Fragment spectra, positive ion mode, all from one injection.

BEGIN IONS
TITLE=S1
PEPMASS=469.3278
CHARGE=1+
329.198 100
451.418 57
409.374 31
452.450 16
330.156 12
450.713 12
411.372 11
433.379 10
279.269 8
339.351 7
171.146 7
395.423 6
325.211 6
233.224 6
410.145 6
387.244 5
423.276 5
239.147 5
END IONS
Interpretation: Unassigned. Observed at 4674 s.

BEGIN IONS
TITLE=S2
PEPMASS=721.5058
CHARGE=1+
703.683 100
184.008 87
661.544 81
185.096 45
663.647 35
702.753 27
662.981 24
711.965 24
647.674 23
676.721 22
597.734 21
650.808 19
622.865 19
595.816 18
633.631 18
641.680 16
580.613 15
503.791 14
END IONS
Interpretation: Unknown. Observed at 4693 s.

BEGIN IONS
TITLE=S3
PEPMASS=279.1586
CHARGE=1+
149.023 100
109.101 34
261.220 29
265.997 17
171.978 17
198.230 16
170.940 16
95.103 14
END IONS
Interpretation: Ion C16H23O4+, likely [M+H]+ of C16H22O4; structure open. Class: Benzene and substituted derivatives. Observed at 4720 s.
Assigned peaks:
- 109.101: C8H13+
- 149.023: C8H5O3+
Possible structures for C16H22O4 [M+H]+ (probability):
- 0.30 Dibutyl phthalate, CCCCOC(=O)c1ccccc1C(=O)OCCCC
- 0.04 Diisobutyl phthalate, CC(C)COC(=O)c1ccccc1C(=O)OCC(C)C
- 0.04 Octyl hydrogen phthalate, CCCCCCCCOC(=O)c1ccccc1C(=O)O
- 0.62 other

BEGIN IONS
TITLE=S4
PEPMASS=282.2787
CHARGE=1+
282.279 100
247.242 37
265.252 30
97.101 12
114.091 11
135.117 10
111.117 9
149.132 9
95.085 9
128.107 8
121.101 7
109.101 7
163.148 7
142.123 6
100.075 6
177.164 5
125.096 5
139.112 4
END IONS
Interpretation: [M+H]+ of FA 18:1 amide, C18H35NO; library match, given at the level the spectrum supports. Observed at 4735 s.
Assigned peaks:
- 95.085: C7H11+
- 97.101: C7H13+
- 100.075: C5H10NO+
- 109.101: C8H13+
- 111.117: C8H15+
- 114.091: C6H12NO+
- 121.101: C9H13+
- 125.096: C8H13O+
- 128.107: C7H14NO+
- 135.117: C10H15+
- 139.112: C9H15O+
- 142.123: C8H16NO+
- 149.132: C11H17+
- 247.242: C18H31+ (loss of H2O + NH3)
- 265.252: C18H33O+ (loss of NH3)
- 282.279: C18H36NO+ precursor

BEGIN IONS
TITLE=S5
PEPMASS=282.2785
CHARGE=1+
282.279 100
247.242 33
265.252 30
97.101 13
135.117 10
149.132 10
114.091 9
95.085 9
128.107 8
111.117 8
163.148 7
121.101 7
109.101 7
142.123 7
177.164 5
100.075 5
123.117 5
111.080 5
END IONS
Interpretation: C18H35NO, seen as [M+H]+: FA 18:1 amide. Observed at 4796 s.
Assigned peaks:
- 95.085: C7H11+
- 97.101: C7H13+
- 100.075: C5H10NO+
- 109.101: C8H13+
- 111.080: C7H11O+
- 111.117: C8H15+
- 114.091: C6H12NO+
- 121.101: C9H13+
- 123.117: C9H15+
- 128.107: C7H14NO+
- 135.117: C10H15+
- 142.123: C8H16NO+
- 149.132: C11H17+
- 247.242: C18H31+ (loss of H2O + NH3)
- 265.252: C18H33O+ (loss of NH3)
- 282.279: C18H36NO+ precursor

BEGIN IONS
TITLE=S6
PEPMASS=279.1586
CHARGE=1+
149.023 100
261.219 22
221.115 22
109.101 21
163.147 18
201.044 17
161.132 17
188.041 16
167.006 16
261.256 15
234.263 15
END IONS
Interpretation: Ion C16H23O4+, likely [M+H]+ of C16H22O4; structure open. Class: Benzene and substituted derivatives. Observed at 4843 s.
Assigned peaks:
- 109.101: C8H13+
- 149.023: C8H5O3+
- 161.132: C12H17+
- 163.147: C12H19+
Possible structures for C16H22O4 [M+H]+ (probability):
- 0.30 Dibutyl phthalate, CCCCOC(=O)c1ccccc1C(=O)OCCCC
- 0.03 Diisobutyl phthalate, CC(C)COC(=O)c1ccccc1C(=O)OCC(C)C
- 0.67 other

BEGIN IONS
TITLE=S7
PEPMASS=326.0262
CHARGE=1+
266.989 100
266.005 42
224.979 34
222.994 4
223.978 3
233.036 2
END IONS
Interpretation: Not annotated. Observed at 4903 s.

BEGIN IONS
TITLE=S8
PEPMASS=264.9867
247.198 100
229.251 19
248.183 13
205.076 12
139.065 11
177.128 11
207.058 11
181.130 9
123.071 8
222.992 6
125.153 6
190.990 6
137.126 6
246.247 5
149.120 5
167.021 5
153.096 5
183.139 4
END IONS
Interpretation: Unassigned. Observed at 4950 s.

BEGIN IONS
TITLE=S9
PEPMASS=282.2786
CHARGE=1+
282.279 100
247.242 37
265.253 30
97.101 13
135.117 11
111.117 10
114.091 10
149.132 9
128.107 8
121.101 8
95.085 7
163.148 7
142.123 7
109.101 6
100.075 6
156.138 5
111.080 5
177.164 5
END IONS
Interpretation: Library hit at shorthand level: FA 18:1 amide | C18H35NO | [M+H]+. Observed at 4980 s.
Assigned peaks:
- 95.085: C7H11+
- 97.101: C7H13+
- 100.075: C5H10NO+
- 109.101: C8H13+
- 111.080: C7H11O+
- 111.117: C8H15+
- 114.091: C6H12NO+
- 121.101: C9H13+
- 128.107: C7H14NO+
- 135.117: C10H15+
- 142.123: C8H16NO+
- 149.132: C11H17+
- 156.138: C9H18NO+
- 247.242: C18H31+ (loss of H2O + NH3)
- 265.253: C18H33O+ (loss of NH3)
- 282.279: C18H36NO+ precursor

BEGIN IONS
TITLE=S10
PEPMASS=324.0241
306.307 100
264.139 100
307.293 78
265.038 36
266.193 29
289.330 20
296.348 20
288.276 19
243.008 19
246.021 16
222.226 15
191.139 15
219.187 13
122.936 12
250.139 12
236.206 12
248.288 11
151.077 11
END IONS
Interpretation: Unassigned. Observed at 5039 s.

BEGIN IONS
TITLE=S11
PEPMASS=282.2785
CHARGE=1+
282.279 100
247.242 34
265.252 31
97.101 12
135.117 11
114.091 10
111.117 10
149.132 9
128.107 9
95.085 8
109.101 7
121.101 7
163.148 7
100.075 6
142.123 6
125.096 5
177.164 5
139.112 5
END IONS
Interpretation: FA 18:1 amide, C18H35NO, [M+H]+ (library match). Observed at 5102 s.
Assigned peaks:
- 95.085: C7H11+
- 97.101: C7H13+
- 100.075: C5H10NO+
- 109.101: C8H13+
- 111.117: C8H15+
- 114.091: C6H12NO+
- 121.101: C9H13+
- 125.096: C8H13O+
- 128.107: C7H14NO+
- 135.117: C10H15+
- 139.112: C9H15O+
- 142.123: C8H16NO+
- 149.132: C11H17+
- 247.242: C18H31+ (loss of H2O + NH3)
- 265.252: C18H33O+ (loss of NH3)
- 282.279: C18H36NO+ precursor

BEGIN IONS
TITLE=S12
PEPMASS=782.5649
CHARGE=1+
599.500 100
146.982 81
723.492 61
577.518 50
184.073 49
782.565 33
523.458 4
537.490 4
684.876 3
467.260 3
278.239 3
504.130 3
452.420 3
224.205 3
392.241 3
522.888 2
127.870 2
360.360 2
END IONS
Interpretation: [M+Na]+ of PC 34:1, C42H82NO8P. Observed at 5116 s.
Assigned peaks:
- 146.982: C2H5NaO4P+
- 599.500: C37H68NaO4+
- 723.492: C39H73NaO8P+ (loss of C3H9N)
- 782.565: C42H82NNaO8P+ precursor

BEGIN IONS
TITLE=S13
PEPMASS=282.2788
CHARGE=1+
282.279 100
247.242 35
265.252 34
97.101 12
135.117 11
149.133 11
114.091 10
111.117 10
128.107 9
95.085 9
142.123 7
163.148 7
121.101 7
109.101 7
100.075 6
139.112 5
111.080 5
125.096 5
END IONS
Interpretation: [M+H]+ of FA 18:1 amide, C18H35NO; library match, given at the level the spectrum supports. Observed at 5163 s.
Assigned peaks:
- 95.085: C7H11+
- 97.101: C7H13+
- 100.075: C5H10NO+
- 109.101: C8H13+
- 111.080: C7H11O+
- 111.117: C8H15+
- 114.091: C6H12NO+
- 121.101: C9H13+
- 125.096: C8H13O+
- 128.107: C7H14NO+
- 135.117: C10H15+
- 139.112: C9H15O+
- 142.123: C8H16NO+
- 149.133: C11H17+
- 247.242: C18H31+ (loss of H2O + NH3)
- 265.252: C18H33O+ (loss of NH3)
- 282.279: C18H36NO+ precursor

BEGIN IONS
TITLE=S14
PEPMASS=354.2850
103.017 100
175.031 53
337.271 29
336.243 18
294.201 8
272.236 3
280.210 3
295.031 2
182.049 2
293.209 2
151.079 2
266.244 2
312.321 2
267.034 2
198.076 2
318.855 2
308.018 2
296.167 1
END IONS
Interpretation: Unassigned. Observed at 5211 s.

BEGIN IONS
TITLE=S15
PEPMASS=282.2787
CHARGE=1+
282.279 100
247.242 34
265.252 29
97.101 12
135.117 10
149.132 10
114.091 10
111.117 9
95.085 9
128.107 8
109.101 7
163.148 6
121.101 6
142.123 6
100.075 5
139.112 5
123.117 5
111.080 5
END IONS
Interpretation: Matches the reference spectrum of FA 18:1 amide: C18H35NO, ion [M+H]+. Observed at 5285 s.
Assigned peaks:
- 95.085: C7H11+
- 97.101: C7H13+
- 100.075: C5H10NO+
- 109.101: C8H13+
- 111.080: C7H11O+
- 111.117: C8H15+
- 114.091: C6H12NO+
- 121.101: C9H13+
- 123.117: C9H15+
- 128.107: C7H14NO+
- 135.117: C10H15+
- 139.112: C9H15O+
- 142.123: C8H16NO+
- 149.132: C11H17+
- 247.242: C18H31+ (loss of H2O + NH3)
- 265.252: C18H33O+ (loss of NH3)
- 282.279: C18H36NO+ precursor

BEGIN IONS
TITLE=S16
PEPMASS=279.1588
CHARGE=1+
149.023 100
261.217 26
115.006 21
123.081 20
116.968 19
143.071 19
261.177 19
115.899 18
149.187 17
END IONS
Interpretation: Ion C16H23O4+, likely [M+H]+ of C16H22O4; structure open. Class: Benzene and substituted derivatives. Observed at 5340 s.
Assigned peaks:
- 123.081: C8H11O+
- 143.071: C7H11O3+
- 149.023: C8H5O3+
Possible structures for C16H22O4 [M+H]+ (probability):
- 0.30 Dibutyl phthalate, CCCCOC(=O)c1ccccc1C(=O)OCCCC
- 0.05 Diisobutyl phthalate, CC(C)COC(=O)c1ccccc1C(=O)OCC(C)C
- 0.04 Octyl hydrogen phthalate, CCCCCCCCOC(=O)c1ccccc1C(=O)O
- 0.61 other

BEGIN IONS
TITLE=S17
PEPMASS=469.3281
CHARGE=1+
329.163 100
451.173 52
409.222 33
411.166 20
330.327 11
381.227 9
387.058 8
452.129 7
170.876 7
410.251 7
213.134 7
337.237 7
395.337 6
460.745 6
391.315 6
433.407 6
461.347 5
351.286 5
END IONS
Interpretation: No confident match or formula. Observed at 5346 s.

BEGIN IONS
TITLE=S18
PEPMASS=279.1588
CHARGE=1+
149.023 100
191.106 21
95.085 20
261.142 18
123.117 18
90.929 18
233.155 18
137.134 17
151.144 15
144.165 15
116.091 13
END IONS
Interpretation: Ion C16H23O4+, likely [M+H]+ of C16H22O4; structure open. Observed at 5401 s.
Assigned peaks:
- 95.085: C7H11+
- 123.117: C9H15+
- 149.023: C8H5O3+
- 191.106: C12H15O2+ (loss of C4H8O2)
Possible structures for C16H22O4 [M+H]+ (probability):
- 0.30 Dibutyl phthalate, CCCCOC(=O)c1ccccc1C(=O)OCCCC
- 0.03 Diisobutyl phthalate, CC(C)COC(=O)c1ccccc1C(=O)OCC(C)C
- 0.67 other

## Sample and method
Organism: Homo sapiens
MS platform: LTQ Orbitrap Velos
Study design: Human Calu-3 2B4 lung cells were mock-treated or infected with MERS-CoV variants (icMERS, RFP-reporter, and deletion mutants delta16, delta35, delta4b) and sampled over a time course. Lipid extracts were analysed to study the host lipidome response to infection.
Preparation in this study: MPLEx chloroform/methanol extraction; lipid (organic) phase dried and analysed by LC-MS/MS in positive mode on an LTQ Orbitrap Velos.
Time: 0 hours
Material: Calu-3 2B4 cells
Method: lipidomics, positive mode
Treatment: mock infection
Dataset: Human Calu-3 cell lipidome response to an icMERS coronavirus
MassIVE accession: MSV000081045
